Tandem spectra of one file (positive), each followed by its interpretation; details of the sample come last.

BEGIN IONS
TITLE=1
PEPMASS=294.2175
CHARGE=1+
72.0815 64 C4H10N+
107.0494 10
149.0598 5 C9H9O2+
206.1177 100 C12H16NO2+ (C4H12N2 lost)
207.1210 8
223.1441 12 C12H19N2O2+ (C4H9N lost)
277.1910 30 C16H25N2O2+ (NH3 lost)
278.1942 3
294.2176 36 precursor
END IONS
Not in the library, but it fragments like a known compound (NCCCCNCCCNC(=O)C=Cc1ccccc1) offset by +18.0106 = +H2O. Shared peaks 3, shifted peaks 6. That gives C16H28N3O2+. Most simply water added: a hydrated form, or a less dehydrated ion of the same compound, position undetermined. The formula is firmer than the structure. Observed at 0.4 min.

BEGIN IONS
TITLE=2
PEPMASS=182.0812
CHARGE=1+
59.0499 4 C3H7O+
91.0547 8 C7H7+ (C2H5NO3 lost)
95.0496 3
100.0248 13
113.0086 3
118.0353 7
119.0494 25 C8H7O+ (CH5NO2 lost)
123.0443 37 C7H7O2+ (C2H5NO lost)
123.0919 14
131.0191 42
132.0202 3
133.0346 4
136.0758 100 C8H10NO+ (CH2O2 lost)
137.0797 5
137.1074 9
147.0441 19 C9H7O2+ (H2O + NH3 lost)
149.0296 21
151.0448 3
154.0350 73
154.0715 4
155.0363 7
156.0506 5
165.0547 40 C9H9O3+ (NH3 lost)
172.0455 21
177.0245 24
177.0506 3
178.0257 3
182.0812 5 precursor
END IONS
The ion is C9H12NO3+. May be an in-source fragment. Observed at 0.4 min.

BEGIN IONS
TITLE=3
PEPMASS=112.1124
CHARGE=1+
55.0551 4 C4H7+ (C3H7N lost)
56.0503 1
56.9656 2
58.0661 1 C3H8N+ (C4H6 lost)
67.0550 1
68.0502 1
69.0455 2
70.0295 7
70.0658 7 C4H8N+ (C3H6 lost)
70.9425 3
70.9804 1
71.9301 1
71.9410 1
84.0814 17 C5H10N+ (C2H4 lost)
88.9529 1
88.9910 1
94.0405 1
95.0245 5
96.0085 5
102.0223 2
106.0103 1
107.0012 4
112.1124 100 precursor
END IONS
The ion is C7H14N+. Observed at 0.4 min.

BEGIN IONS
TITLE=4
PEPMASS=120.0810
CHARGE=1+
91.0547 4 C7H7+ (CH3N lost)
93.0703 10 C7H9+ (HCN lost)
95.0496 2
103.0546 31 C8H7+ (NH3 lost)
104.0578 1
118.0652 1
120.0809 100 precursor
END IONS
The ion is C8H10N+. Observed at 0.5 min.

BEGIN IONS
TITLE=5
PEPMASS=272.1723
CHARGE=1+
60.0453 8 C2H6NO+
60.0563 17
70.0659 100 C4H8N+
72.0815 32 C4H10N+
81.0705 8 C6H9+
84.0449 10 C4H6NO+
84.0815 39 C5H10N+
86.0969 41 C5H12N+
91.0547 20 C7H7+
95.0494 9 C6H7O+
100.0758 10 C5H10NO+
110.0714 11 C5H8N3+
112.0876 18 C5H10N3+
116.0709 17 C5H10NO2+
127.0867 19 C6H11N2O+
140.0817 12 C6H10N3O+
154.0862 14 C8H12NO2+
155.0817 10 C7H11N2O2+
158.0926 12 C6H12N3O2+
159.0770 11 C6H11N2O3+
173.0927 13 C7H13N2O3+ (C4H9N3 lost)
174.9914 9
175.1189 60 C6H15N4O2+ (C5H7NO lost)
193.0016 10
215.1392 12 C10H19N2O3+ (CH3N3 lost)
226.0834 14
254.1053 8
272.1722 77 precursor
END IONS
C11H22N5O3+; most likely C11H21N5O3 as [M+H]+. No structure assigned. Likely class: Carboxylic acids and derivatives. Observed at 0.5 min.
Chance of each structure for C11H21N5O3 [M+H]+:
0.08 NC(N)=NCCCC(N)C(=O)N1CCCC1C(=O)O
0.04 Prolylarginine, N=C(N)NCCCC(NC(=O)C1CCCN1)C(=O)O
0.88 not listed

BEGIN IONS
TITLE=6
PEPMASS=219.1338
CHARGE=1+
60.0452 96 C2H6NO+
69.0704 3 C5H9+
70.0658 6 C4H8N+
72.0814 16 C4H10N+
73.0849 5
74.0608 7 C3H8NO+
84.0813 14 C5H10N+
85.0289 5
86.0970 100 C5H12N+
87.0558 7 C3H7N2O+
90.0558 12
97.0764 8
110.0720 3
112.1124 4
116.0345 3
120.0810 5
123.0916 4
128.1072 7 C7H14NO+ (C2H5NO3 lost)
129.1022 4
129.1393 3
132.1019 83 C6H14NO2+ (C3H5NO2 lost)
144.1020 5 C7H14NO2+ (C2H5NO2 lost)
147.1130 5
173.1286 73 C8H17N2O2+ (CH2O2 lost)
174.1333 4
201.0191 6
201.1235 6 C9H17N2O3+ (H2O lost)
219.1337 18 precursor
END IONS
[M+H]+ of Serylleucine (C9H18N2O4); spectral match. CC(C)CC(NC(=O)C(N)CO)C(=O)O Alternative with the same formula: Ser-Ile (CCC(C)C(NC(=O)C(N)CO)C(=O)O). Observed at 0.5 min.

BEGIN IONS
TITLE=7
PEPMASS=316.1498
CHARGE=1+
56.0501 3
70.0658 53 C4H8N+
72.0816 15 C4H10N+
74.0606 5 C3H8NO+
74.9041 3
84.0451 5 C4H6NO+
84.0814 16 C5H10N+
86.0970 15 C5H12N+
88.0401 4
100.0759 5 C5H10NO+
102.0556 12 C4H8NO2+
112.0875 7 C5H10N3+
113.0711 3
116.0709 100 C5H10NO2+
128.0707 18 C6H10NO2+
129.1027 16 C6H13N2O+
130.0860 8 C6H12NO2+
143.1184 3
147.1130 7 C6H15N2O2+
156.0657 5 C7H10NO3+
171.1135 6 C8H15N2O2+
173.0922 48 C7H13N2O3+
173.1301 4
187.1079 4
197.0215 3
201.0866 10 C8H13N2O4+
215.1386 17 C10H19N2O3+
217.1196 6 C9H17N2O4+ (C4H5NO2 lost)
END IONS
C13H22N3O6+; most likely C13H21N3O6 as [M+H]+. No structure assigned. Observed at 0.5 min.

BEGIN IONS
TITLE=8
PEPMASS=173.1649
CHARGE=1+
57.0707 5 C4H9+
70.0659 9 C4H8N+
72.0815 50 C4H10N+
84.0816 3
85.0290 3
85.0655 8 C5H9O+ (C4H12N2 lost)
86.0970 9 C5H12N+ (C4H9NO lost)
114.0916 11 C6H12NO+ (C3H9N lost)
115.0756 3
122.0200 2
128.1071 6 C7H14NO+ (C2H7N lost)
132.1015 2
150.0140 5
156.1383 100 C9H18NO+ (NH3 lost)
157.1416 7
173.1651 27 precursor
END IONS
C9H21N2O+; most likely C9H20N2O as [M+H]+. No structure assigned. Observed at 0.6 min.

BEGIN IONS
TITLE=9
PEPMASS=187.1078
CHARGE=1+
57.0375 6
58.9161 7
60.0451 38 C2H6NO+
66.9934 7
70.0659 11 C4H8N+
72.0816 100 C4H10N+
84.0815 7 C5H10N+
87.0560 25 C3H7N2O+
98.0519 6
114.0917 27 C6H12NO+ (C2H3NO2 lost)
141.1027 9 C7H13N2O+ (CH2O2 lost)
146.0600 10
159.1130 75 C7H15N2O2+ (CO lost)
END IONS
The ion is C8H15N2O3+. Observed at 2.0 min.

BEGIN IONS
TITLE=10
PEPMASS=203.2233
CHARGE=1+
58.0660 8 C3H8N+
72.0818 5 C4H10N+
84.0449 6
84.0815 14 C5H10N+
86.0971 7
112.1125 91
129.1388 100 C7H17N2+ from *CCCCNCCCN
157.0773 9
203.2226 16 precursor
END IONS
Neutral formula C10H26N4 ([M+H]+); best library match Spermine, SMILES NCCCNCCCCNCCCN. Stereochemistry is not determined. Observed at 2.2 min.

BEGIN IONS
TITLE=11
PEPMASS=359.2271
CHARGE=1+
55.0551 5 C4H7+
60.0564 6
70.0658 20 C4H8N+
72.0815 100 C4H10N+
84.0813 9 C5H10N+
86.0970 65 C5H12N+
105.0390 6
116.0712 9 C5H10NO2+
117.1024 20 C5H13N2O+
129.1026 5 C6H13N2O+
147.1129 12 C6H15N2O2+
157.1339 28 C8H17N2O+
158.0920 7 C6H12N3O2+
175.1196 29 C6H15N4O2+
182.7855 6
189.1225 8
194.0812 7 C10H12NO3+
201.1228 7 C9H17N2O3+
211.1080 11 C10H15N2O3+
215.1389 8 C10H19N2O3+
228.1334 20
242.1502 10 C11H20N3O3+
243.1337 13 C11H19N2O4+
END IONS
C16H31N4O5+; most likely C16H30N4O5 as [M+H]+. No structure assigned. Observed at 2.3 min.
Chance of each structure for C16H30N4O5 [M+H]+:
0.15 Val-Gln-Ile, CCC(C)C(NC(=O)C(CCC(N)=O)NC(=O)C(N)C(C)C)C(=O)O
0.13 Val-Gln-Leu, CC(C)CC(NC(=O)C(CCC(N)=O)NC(=O)C(N)C(C)C)C(=O)O
0.72 not listed

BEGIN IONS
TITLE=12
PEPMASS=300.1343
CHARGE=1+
50.0374 18
62.0612 20
70.0658 45 C4H8N+
84.0816 38 C5H10N+
86.0970 100 C5H12N+
129.1024 39 C6H13N2O+
159.0918 69 C10H11N2+
170.0608 48 C11H8NO+
255.1131 36 C15H15N2O2+ (CH3NO lost)
END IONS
Formula only (level 4): C16H17N3O3, [M+H]+. Observed at 2.5 min.

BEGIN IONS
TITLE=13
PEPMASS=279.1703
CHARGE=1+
69.0707 6 C5H9+
70.0659 4 C4H8N+
72.0815 9 C4H10N+
86.0970 100 C5H12N+
87.1003 3
114.0916 32 C6H12NO+
120.0811 4
121.0650 6 C8H9O+
131.1180 26 C6H15N2O+
149.0599 3
166.0868 5 C9H12NO2+
220.1334 8 C13H18NO2+ (C2H5NO lost)
279.1696 11 precursor
END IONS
C15H23N2O3+; most likely C15H22N2O3 as [M+H]+. No structure assigned. Observed at 2.5 min.
Chance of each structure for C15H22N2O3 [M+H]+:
0.16 H-Ile-Phe, CCC(C)C(N)C(=O)NC(Cc1ccccc1)C(=O)O
0.12 H-Leu-Phe-OH, CC(C)CC(N)C(=O)NC(Cc1ccccc1)C(=O)O
0.72 not listed

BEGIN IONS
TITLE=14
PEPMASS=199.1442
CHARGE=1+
55.0549 4
72.0815 100 C4H10N+
72.9704 3
74.0972 4
86.0969 17 C5H12N+
146.9619 4
159.1276 4
171.1498 12 C9H19N2O+ (CO lost)
176.9803 7
177.0433 11
195.0544 7
END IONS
The ion is C10H19N2O2+. Observed at 2.6 min.
Chance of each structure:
0.18 3,6-Diisopropylpiperazine-2,5-dione, CC(C)C1NC(=O)C(C(C)C)NC1=O as [M+H]+
0.04 3-propan-2-yl-6-propylpiperazine-2,5-dione, CCCC1NC(=O)C(C(C)C)NC1=O as [M+H]+
0.04 Valylvaline, CC(C)C(N)C(=O)NC(C(=O)O)C(C)C as [M+H-H2O]+
0.74 not listed

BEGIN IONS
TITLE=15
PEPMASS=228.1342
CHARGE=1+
63.0154 6
70.0659 36 C4H8N+
86.0969 100 C5H12N+
87.0559 10 C3H7N2O+
141.1022 18 C7H13N2O+ (C3H5NO2 lost)
155.1180 27 C8H15N2O+ (C2H3NO2 lost)
183.1119 20
200.1396 31 C9H18N3O2+ (CO lost)
END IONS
Tentative composition C10H18N3O3+. This ion alone may not settle the call. Observed at 2.6 min.

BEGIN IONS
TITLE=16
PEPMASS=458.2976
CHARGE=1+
50.0150 5
70.0659 12 C4H8N+
72.0815 100 C4H10N+
73.9174 6
86.0968 18 C5H12N+
117.1024 27 C5H13N2O+
183.1118 10
200.0888 6 C4H14N3O6+
200.1392 6 C9H18N3O2+
211.1080 17 C10H15N2O3+
228.1348 46 C10H18N3O3+
319.2483 7 C17H35O5+
327.6886 7
375.9735 8
END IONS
C21H40N5O6+; most likely C21H39N5O6 as [M+H]+. No structure assigned. Observed at 2.7 min.
Chance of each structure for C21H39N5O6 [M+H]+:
0.07 CC(C)CC(NC(=O)C(NC(=O)C(CCC(N)=O)NC(=O)C(N)C(C)C)C(C)C)C(=O)O (in silico)
0.03 CCC(C)C(NC(=O)C(NC(=O)C(CCC(N)=O)NC(=O)C(N)C(C)C)C(C)C)C(=O)O (in silico)
0.90 not listed

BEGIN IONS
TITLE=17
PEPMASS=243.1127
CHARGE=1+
70.0661 4
74.8997 2
74.9505 2
82.9673 2
86.0970 9
91.0547 6 C7H7+
114.0552 3
148.8506 2
152.0587 6
160.1120 39 C11H14N+ (C3HNO2 lost)
170.0964 14 C12H12N+ (C2H3NO2 lost)
187.1230 100 C12H15N2+ (C2O2 lost)
188.1264 4
197.1074 6 C13H13N2+ (CH2O2 lost)
215.1181 70 C13H15N2O+ (CO lost)
216.1215 5
243.1126 10 precursor
END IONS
The ion is C14H15N2O2+. Observed at 2.8 min.

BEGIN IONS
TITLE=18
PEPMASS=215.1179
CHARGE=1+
70.0658 6 C4H8N+
72.0814 4 C4H10N+
74.0608 3
83.0859 3
84.0813 5 C5H10N+
84.9602 3
86.0970 9
91.0548 11 C7H7+
114.0549 4
124.0638 3
126.0913 6 C7H12NO+ (C6H3N lost)
157.0263 8
157.0998 3
158.9281 2
160.1120 59 C11H14N+ (C2HNO lost)
161.1157 3
170.0966 22 C12H12N+ (CH3NO lost)
176.9383 4
187.1230 100 C12H15N2+ (CO lost)
188.1266 4
197.1078 5 C13H13N2+ (H2O lost)
198.1417 2
215.1181 41 precursor
END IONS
The ion is C13H15N2O+. Observed at 2.8 min.

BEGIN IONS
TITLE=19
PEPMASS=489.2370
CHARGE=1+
70.0658 67 C4H8N+
72.0814 6 C4H10N+
86.0970 8 C5H12N+
106.9561 4
185.0922 23 C8H13N2O3+
229.1546 100 C11H21N2O3+
230.1586 4
233.0956 5
342.2177 4
END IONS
C21H37N4O7S+; most likely C21H36N4O7S as [M+H]+. No structure assigned. Observed at 3.0 min.

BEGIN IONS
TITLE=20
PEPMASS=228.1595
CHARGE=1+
70.0658 62 C4H8N+
78.0878 6
81.0704 8 C6H9+
86.0968 43 C5H12N+
135.0437 9
138.1270 9 C9H16N+ (C3H6O3 lost)
170.1903 7
193.9726 6
210.1491 81 C12H20NO2+ (H2O lost)
228.1590 100 precursor
END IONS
Tentative composition C12H22NO3+. Observed at 3.0 min.

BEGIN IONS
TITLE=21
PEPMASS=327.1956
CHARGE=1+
93.0703 9 C7H9+
131.0858 11 C10H11+
135.0809 8 C9H11O+
143.0855 9 C11H11+
145.1013 14 C11H13+
157.1012 6 C12H13+
159.1171 8 C12H15+
173.0965 9 C12H13O+
183.1169 10 C14H15+
195.1169 8 C15H15+
197.1335 7 C15H17+
207.1168 7 C16H15+
209.1321 8 C16H17+
221.1316 6
223.1481 13 C17H19+
225.1641 15 C17H21+
243.1393 7 C16H19O2+ (C5H8O lost)
247.1487 6 C19H19+ (C2H8O3 lost)
249.1647 16 C19H21+ (C2H6O3 lost)
265.1577 7
267.1742 47 C19H23O+ (C2H4O2 lost)
268.1791 7
281.1907 11 C20H25O+ (CH2O2 lost)
283.1711 7
285.1474 8
309.1843 49 C21H25O2+ (H2O lost)
310.0797 6
327.1962 100 precursor
END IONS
The ion is C21H27O3+. Observed at 3.2 min.

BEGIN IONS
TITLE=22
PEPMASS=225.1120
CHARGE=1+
110.0718 8
137.0597 100 C8H9O2+ (C4H8O2 lost)
161.0959 25 C11H13O+ (CH2O2 + H2O lost)
179.1066 19 C11H15O2+ (CH2O2 lost)
197.1691 5
207.1012 26 C12H15O3+ (H2O lost)
208.1050 6
END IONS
C12H17O4+; most likely C12H16O4 as [M+H]+. No structure assigned. Observed at 3.3 min.

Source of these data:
Sample origin: Rattus norvegicus
Instrument: Q Exactive
This injection: time: time point 4; sleep: sleep deprivation; latitude and longitude as deposited: 42.06 N, 87.67 W; extract: methanol-water methanol-water (1:1); treatment: control diet; strain: Sprague Dawley; material: feces; method: C18 reverse phase, positive mode, Q Exactive
Dataset: ONR Primary - Stool and Plasma
Keywords: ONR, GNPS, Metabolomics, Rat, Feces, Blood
